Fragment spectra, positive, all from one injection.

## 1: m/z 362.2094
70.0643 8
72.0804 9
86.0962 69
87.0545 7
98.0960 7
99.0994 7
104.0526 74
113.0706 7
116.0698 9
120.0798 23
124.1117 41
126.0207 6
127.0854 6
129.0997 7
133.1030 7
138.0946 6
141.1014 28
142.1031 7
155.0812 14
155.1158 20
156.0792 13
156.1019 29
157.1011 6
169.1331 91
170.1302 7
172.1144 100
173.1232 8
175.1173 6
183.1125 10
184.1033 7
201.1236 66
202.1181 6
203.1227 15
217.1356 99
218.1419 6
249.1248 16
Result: Ion C16H32N3O4S+, likely [M+H]+ of C16H31N3O4S; structure open. Likely class: Carboxylic acids and derivatives. (p = 0.95). It comes off at 3.6 min.
Fragment ions: 70.0643 C4H8N+; 72.0804 C4H10N+; 86.0962 C5H12N+; 87.0545 C3H7N2O+; 98.0960 C6H12N+; 104.0526 C4H10NS+; 113.0706 C5H9N2O+; 116.0698 C5H10NO2+; 120.0798 C8H10N+; 124.1117 C8H14N+; 141.1014 C7H13N2O+; 155.0812 C7H11N2O2+; 156.1019 C8H14NO2+; 157.1011 C12H13+; 169.1331 C9H17N2O+; 172.1144 C9H18NS+; 183.1125 C9H15N2O2+; 201.1236 C9H17N2O3+; 202.1181 C8H16N3O3+; 217.1356 C10H21N2OS+
Possible structures for C16H31N3O4S [M+H]+ (probability): 0.04 Met-Ile-Val, CCC(C)C(NC(=O)C(N)CCSC)C(=O)NC(C(=O)O)C(C)C; 0.03 Ile-Met-Val, CCC(C)C(N)C(=O)NC(CCSC)C(=O)NC(C(=O)O)C(C)C; 0.03 Leu-Met-Val, CSCCC(NC(=O)C(N)CC(C)C)C(=O)NC(C(=O)O)C(C)C; 0.90 none of these

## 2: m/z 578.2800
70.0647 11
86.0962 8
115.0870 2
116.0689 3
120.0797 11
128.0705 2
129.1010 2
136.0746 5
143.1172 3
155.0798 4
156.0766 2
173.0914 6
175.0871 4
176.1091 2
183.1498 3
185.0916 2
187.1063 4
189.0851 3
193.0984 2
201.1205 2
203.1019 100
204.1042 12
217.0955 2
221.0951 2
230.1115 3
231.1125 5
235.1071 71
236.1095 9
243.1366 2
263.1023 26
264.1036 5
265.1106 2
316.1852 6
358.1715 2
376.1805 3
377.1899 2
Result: Ion C27H40N5O9+, likely [M+H]+ of C27H39N5O9; structure open. (p = 0.98). It comes off at 3.7 min.
Fragment ions: 70.0647 C4H8N+; 86.0962 C5H12N+; 120.0797 C8H10N+; 136.0746 C8H10NO+; 173.0914 C7H13N2O3+; 203.1019 C8H15N2O4+; 231.1125 C13H15N2O2+; 235.1071 C12H15N2O3+; 263.1023 C13H15N2O4+; 316.1852 C14H26N3O5+
Possible structures for C27H39N5O9 [M+H]+ (probability): 0.11 CC(C)CC(NC(=O)C(Cc1ccccc1)NC(=O)C(N)CC(=O)O)C(=O)N1CCCC1C(=O)NC(CO)C(=O)O (in silico); 0.07 CCC(C)C(NC(=O)C(Cc1ccccc1)NC(=O)C(N)CC(=O)O)C(=O)N1CCCC1C(=O)NC(CO)C(=O)O (in silico); 0.82 none of these

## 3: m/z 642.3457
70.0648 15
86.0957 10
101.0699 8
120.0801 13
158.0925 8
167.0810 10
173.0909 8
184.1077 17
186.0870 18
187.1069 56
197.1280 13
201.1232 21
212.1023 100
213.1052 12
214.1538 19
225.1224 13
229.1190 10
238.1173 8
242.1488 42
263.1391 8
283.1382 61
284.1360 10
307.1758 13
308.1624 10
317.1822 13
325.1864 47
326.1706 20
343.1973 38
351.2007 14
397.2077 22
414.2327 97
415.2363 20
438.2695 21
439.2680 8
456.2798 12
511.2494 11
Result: Ion C28H48N7O10+, likely [M+H]+ of C28H47N7O10; structure open. (p = 0.95). It comes off at 3.7 min.
Fragment ions: 70.0648 C4H8N+; 86.0957 C5H12N+; 101.0699 C4H9N2O+; 120.0801 C8H10N+; 158.0925 C6H12N3O2+; 167.0810 C8H11N2O2+; 173.0909 C7H13N2O3+; 184.1077 C8H14N3O2+; 186.0870 C7H12N3O3+; 187.1069 C8H15N2O3+; 197.1280 C10H17N2O2+; 201.1232 C9H17N2O3+; 212.1023 C9H14N3O3+; 214.1538 C10H20N3O2+; 225.1224 C11H17N2O3+; 238.1173 C11H16N3O3+; 242.1488 C11H20N3O3+; 263.1391 C14H19N2O3+; 308.1624 C16H18N7+; 317.1822 C13H25N4O5+; 511.2494 C22H35N6O8+

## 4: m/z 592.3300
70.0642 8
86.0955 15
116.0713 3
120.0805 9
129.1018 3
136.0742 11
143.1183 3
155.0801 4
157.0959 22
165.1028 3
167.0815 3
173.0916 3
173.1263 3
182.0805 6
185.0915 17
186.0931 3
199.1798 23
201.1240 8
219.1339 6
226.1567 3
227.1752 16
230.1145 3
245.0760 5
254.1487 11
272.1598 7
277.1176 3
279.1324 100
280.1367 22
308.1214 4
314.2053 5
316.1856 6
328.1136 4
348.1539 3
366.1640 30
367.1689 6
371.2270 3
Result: Ion C29H46N5O8+, likely [M+H]+ of C29H45N5O8; structure open. Likely class: Polypeptides. (p = 0.98). It comes off at 3.7 min.
Fragment ions: 70.0642 C4H8N+; 86.0955 C5H12N+; 120.0805 C8H10N+; 136.0742 C6H8N4+•; 182.0805 C9H12NO3+; 185.0915 C8H13N2O3+; 199.1798 C11H23N2O+; 201.1240 C9H17N2O3+; 219.1339 C9H19N2O4+; 227.1752 C12H23N2O2+; 245.0760 C9H13N2O6+; 254.1487 C12H20N3O3+; 272.1598 C12H22N3O4+; 316.1856 C14H26N3O5+; 366.1640 C17H24N3O6+
Possible structures for C29H45N5O8 [M+H]+ (probability): 0.05 CCC(C)C(N)C(=O)NC(C(=O)NC(CO)C(=O)N1CCCC1C(=O)NC(Cc1ccc(O)cc1)C(=O)O)C(C)CC (in silico); 0.04 CC(C)CC(N)C(=O)NC(CC(C)C)C(=O)NC(CO)C(=O)N1CCCC1C(=O)NC(Cc1ccc(O)cc1)C(=O)O (in silico); 0.03 CCC(C)C(NC(=O)C(N)CC(C)C)C(=O)NC(CO)C(=O)N1CCCC1C(=O)NC(Cc1ccc(O)cc1)C(=O)O (in silico); 0.88 none of these

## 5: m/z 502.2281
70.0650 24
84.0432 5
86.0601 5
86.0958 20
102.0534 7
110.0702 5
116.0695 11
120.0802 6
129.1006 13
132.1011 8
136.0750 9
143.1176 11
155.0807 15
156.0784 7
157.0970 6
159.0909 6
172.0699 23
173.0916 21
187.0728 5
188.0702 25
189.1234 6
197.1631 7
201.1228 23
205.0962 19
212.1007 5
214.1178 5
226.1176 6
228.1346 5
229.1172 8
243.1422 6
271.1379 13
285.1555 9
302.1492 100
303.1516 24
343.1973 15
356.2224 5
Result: Ion C24H32N5O7+, likely [M+H]+ of C24H31N5O7; structure open. Likely class: Polypeptides. (p = 0.94). It comes off at 3.5 min.
Fragment ions: 70.0650 C4H8N+; 86.0601 C4H8NO+; 86.0958 C5H12N+; 110.0702 C5H8N3+; 116.0695 C5H10NO2+; 120.0802 C8H10N+; 132.1011 C6H14NO2+; 136.0750 C8H10NO+; 143.1176 C7H15N2O+; 155.0807 C7H11N2O2+; 157.0970 C7H13N2O2+; 159.0909 C10H11N2+; 173.0916 C7H13N2O3+; 188.0702 C11H10NO2+; 189.1234 C8H17N2O3+; 201.1228 C9H17N2O3+; 205.0962 C11H13N2O2+; 214.1178 C9H16N3O3+; 226.1176 C10H16N3O3+; 228.1346 C10H18N3O3+; 229.1172 C10H17N2O4+; 285.1555 C12H21N4O4+; 302.1492 C16H20N3O3+; 343.1973 C15H27N4O5+; 356.2224 C22H30NO3+
Possible structures for C24H31N5O7 [M+H]+ (probability): 0.08 CC(NC(=O)C(N)CCC(=O)O)C(=O)N1CCCC1C(=O)NC(Cc1c[nH]c2ccccc12)C(=O)O (in silico); 0.06 CC(N)C(=O)NC(CCC(=O)O)C(=O)N1CCCC1C(=O)NC(Cc1c[nH]c2ccccc12)C(=O)O (in silico); 0.86 none of these

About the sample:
Sample origin: Acinonyx jubatus
Instrument: maXis
This injection: material: feces; time: Pre-transition; health: healthy; treatment: diet change to new meat diet; method: C18 positive ESI maXis
Study: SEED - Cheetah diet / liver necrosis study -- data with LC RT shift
